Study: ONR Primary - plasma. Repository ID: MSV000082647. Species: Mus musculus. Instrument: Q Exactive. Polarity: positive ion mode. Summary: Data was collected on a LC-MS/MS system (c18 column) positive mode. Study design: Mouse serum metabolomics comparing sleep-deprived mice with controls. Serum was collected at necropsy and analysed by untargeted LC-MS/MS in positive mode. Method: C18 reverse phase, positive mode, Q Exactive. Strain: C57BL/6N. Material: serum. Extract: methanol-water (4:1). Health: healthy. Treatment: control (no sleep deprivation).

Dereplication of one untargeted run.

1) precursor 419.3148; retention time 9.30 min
strong (>30%): 57.0704 [C4H9+] 71.0859 [C5H11+] 85.1013 [C6H13+] 149.0234 [C8H5O3+]
weak (<5%): 167.0342
Identity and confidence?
Formula C26H42O4 ([M+H]+), rings plus double bonds: 6. No structure assigned.

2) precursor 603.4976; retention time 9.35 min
strong (>30%): 87.0443 [C4H7O2+] 177.1275 [C12H17O+] 207.1019 [C12H15O3+] 263.1642 [C16H23O3+] 603.4977 [C38H67O5+ (precursor)]
medium (5-30%): 59.0496 [C3H7O+] 121.0648 [C8H9O+] 163.0752 [C10H11O2+] 585.4866 [C38H65O4+ loss of H2O] 586.4884
weak (<5%): 97.1012
What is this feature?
Best formula C38H66O5 as [M+H]+; not identified further.

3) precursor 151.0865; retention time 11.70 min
strong (>30%): 151.0867 [C8H11N2O+ (precursor)]
medium (5-30%): 68.0498 [C4H6N+ loss of C4H5NO] 88.0043 109.0760 [C6H9N2+ loss of C2H2O] 110.0600 [C6H8NO+ loss of C2H3N] 110.0713 111.0202 123.0916 [C7H11N2+ loss of CO] 135.0551 [C7H7N2O+ loss of CH4] 141.0658
weak (<5%): 69.0450 [C3H5N2+ loss of C5H6O] 70.0291 [C3H4NO+ loss of C5H7N] 70.0655 [C4H8N+ loss of C4H3NO] 82.0652 [C5H8N+ loss of C3H3NO] 83.0605 [C4H7N2+ loss of C4H4O] 87.0041 89.0599 95.0121 97.0095 107.0604 [C6H7N2+ loss of C2H4O] 108.0556 110.0198 111.0555 [C5H7N2O+ loss of C3H4] 111.0684 115.9639 123.0551 [C6H7N2O+ loss of C2H4] 124.0504 124.0767 [C7H10NO+ loss of HCN] 124.0864 127.0499 133.0759 [C8H9N2+ loss of H2O] 133.9745 134.0598 [C8H8NO+ loss of NH3] 134.0709 138.9801 142.0605
What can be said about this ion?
Ion formula C8H11N2O+; adduct and structure open. (p = 0.97)

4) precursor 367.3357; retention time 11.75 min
strong (>30%): 81.0703 [C6H9+] 367.3350 [C27H43+ (precursor)]
medium (5-30%): 57.0704 [C4H9+] 69.0702 [C5H9+] 71.0857 [C5H11+] 80.9481 83.0858 [C6H11+] 93.0703 [C7H9+] 95.0855 [C7H11+] 105.0700 [C8H9+] 107.0857 [C8H11+] 109.1011 [C8H13+] 111.1024 119.0854 [C9H11+] 121.1014 [C9H13+] 131.0861 [C10H11+] 133.1012 [C10H13+] 135.1163 [C10H15+] 145.1012 [C11H13+] 147.1171 [C11H15+] 159.1174 [C12H15+] 183.1855 349.3230
weak (<5%): 65.9168
Best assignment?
Ion formula C27H43+; adduct and structure open. Class: Steroids and steroid derivatives. (p = 1.00)
